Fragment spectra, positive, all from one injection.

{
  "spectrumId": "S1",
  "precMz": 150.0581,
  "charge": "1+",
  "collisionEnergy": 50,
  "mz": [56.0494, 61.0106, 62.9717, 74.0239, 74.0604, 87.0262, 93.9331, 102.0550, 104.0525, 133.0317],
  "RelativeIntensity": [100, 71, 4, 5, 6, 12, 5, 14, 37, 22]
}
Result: The precursor loses H3N (ammonia) to 133.0317, CH2O2 (formic acid (or H2O + CO)) to 104.0525, CH4S (methanethiol) to 102.0550. Level 2: Methionine | C5H11NO2S | [M+H]+ | CSCCC(N)C(=O)O Stereochemistry is not determined. Compound class: Organic acids and derivatives / Carboxylic acids and derivatives. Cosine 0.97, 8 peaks. It comes off at 324 s.

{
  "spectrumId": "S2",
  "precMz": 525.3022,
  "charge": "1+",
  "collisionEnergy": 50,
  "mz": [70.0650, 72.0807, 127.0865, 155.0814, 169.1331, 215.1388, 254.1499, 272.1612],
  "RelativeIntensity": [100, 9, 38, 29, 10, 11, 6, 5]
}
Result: Composition C24H41N6O7+; not identified further. Class: Polypeptides. Estimated probability 0.99. It comes off at 324 s.

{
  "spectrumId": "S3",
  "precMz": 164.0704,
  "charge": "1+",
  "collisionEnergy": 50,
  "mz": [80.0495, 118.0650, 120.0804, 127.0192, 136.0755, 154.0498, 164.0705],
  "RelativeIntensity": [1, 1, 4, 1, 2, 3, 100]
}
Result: Assigned ions: 136.0755 C8H10NO+, 120.0804 C8H10N+, 118.0650 C8H8N+, 80.0495 C5H6N+. Composition C9H10NO2+; not identified further. Class: Pyridines and derivatives. Estimated probability 1.00. It comes off at 324 s.
Chance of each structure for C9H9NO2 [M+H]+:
- 2-cyclopropylpyridine-4-carboxylic acid, O=C(O)c1ccnc(C2CC2)c1: 0.19
- not listed: 0.81

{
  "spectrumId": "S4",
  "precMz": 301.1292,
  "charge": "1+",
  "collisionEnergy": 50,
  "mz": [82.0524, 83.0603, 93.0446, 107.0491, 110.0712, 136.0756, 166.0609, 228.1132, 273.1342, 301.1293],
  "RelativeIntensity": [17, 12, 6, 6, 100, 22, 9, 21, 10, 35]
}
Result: Likely formula C15H16N4O3 ([M+H]+, ion C15H17N4O3+). Class: Carboxylic acids and derivatives. Estimated probability 0.93. It comes off at 325 s.
Chance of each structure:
- O=C1NC(Cc2cnc[nH]2)C(=O)NC1Cc1ccc(O)cc1 as [M+H]+ (in silico): 0.19
- YH dipeptide, NC(Cc1ccc(O)cc1)C(=O)NC(Cc1cnc[nH]1)C(=O)O as [M+H-H2O]+: 0.05
- not listed: 0.76

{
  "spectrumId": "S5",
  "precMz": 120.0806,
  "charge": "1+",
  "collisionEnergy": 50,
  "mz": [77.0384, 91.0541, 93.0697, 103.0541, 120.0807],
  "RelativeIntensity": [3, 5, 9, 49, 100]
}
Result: Main product ions: 103.0541 C8H7+, 93.0697 C7H9+. Composition C8H10N+; not identified further. Possibly formed in the source. Estimated probability 1.00. It comes off at 325 s.

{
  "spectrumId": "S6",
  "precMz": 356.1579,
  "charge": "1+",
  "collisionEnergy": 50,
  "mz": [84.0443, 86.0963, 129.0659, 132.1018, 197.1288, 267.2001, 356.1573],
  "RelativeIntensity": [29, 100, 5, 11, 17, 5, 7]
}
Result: Likely formula C14H27N3O5 ([M+K]+, ion C14H27KN3O5+). Another ion of the same compound would help confirm this. Estimated probability 0.90. It comes off at 325 s.

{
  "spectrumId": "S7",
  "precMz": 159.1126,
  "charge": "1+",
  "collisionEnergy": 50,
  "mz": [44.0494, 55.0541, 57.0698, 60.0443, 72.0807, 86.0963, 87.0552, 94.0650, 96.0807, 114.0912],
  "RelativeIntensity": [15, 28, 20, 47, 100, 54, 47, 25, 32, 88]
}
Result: Main product ions: 114.0912 C6H12NO+, 72.0807 C4H10N+. Composition C7H15N2O2+; not identified further. Class: Carboxylic acids and derivatives. Estimated probability 1.00. It comes off at 325 s.

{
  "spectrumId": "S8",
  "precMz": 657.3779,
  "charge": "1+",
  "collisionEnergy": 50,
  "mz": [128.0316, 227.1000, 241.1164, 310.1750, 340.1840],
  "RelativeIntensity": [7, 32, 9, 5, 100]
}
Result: Composition C28H54N6NaO10+; not identified further. Estimated probability 0.98. It comes off at 325 s.

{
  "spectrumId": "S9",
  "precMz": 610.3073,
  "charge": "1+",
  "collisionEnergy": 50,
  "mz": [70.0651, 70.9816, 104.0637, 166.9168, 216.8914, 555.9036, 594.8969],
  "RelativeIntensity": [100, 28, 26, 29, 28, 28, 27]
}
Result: No confident match or formula. It comes off at 325 s.

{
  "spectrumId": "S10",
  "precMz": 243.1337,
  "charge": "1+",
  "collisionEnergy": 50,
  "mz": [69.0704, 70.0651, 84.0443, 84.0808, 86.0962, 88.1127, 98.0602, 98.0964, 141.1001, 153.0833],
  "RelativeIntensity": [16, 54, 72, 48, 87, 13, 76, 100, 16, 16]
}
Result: Composition C11H19N2O4+; not identified further. Possibly formed in the source. Estimated probability 0.99. It comes off at 325 s.

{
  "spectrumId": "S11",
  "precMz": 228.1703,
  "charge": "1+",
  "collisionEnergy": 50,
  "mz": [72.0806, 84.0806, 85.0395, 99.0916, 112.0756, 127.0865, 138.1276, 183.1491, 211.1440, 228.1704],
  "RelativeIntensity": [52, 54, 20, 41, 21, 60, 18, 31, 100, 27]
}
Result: Peaks explained: 211.1440 C11H19N2O2+, 127.0865 C6H11N2O+. Composition C11H22N3O2+; not identified further. Class: Carboxylic acids and derivatives. Estimated probability 0.97. It comes off at 326 s.

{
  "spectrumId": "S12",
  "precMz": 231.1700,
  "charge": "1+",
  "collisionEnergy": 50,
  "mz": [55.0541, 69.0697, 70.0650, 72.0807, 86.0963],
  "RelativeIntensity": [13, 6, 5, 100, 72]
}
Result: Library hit: ValylIsoleucine; C11H22N2O3; [M+H]+; CCC(C)C(NC(=O)C(N)C(C)C)C(=O)O. Isomers are not excluded. Compound class: Organic acids and derivatives / Carboxylic acids and derivatives. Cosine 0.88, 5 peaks. It comes off at 326 s.

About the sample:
Organism: Escherichia coli
Acquired on: Thermo Orbitrap Exploris 240
Material: culture supernatant
Dose: 4x MIC
Time: 2 h
Strain: clinical isolate
This injection: sample source: E coli bacteria medium supernatant; treatment: 4MIC CZA - 0MIC TGC
Title: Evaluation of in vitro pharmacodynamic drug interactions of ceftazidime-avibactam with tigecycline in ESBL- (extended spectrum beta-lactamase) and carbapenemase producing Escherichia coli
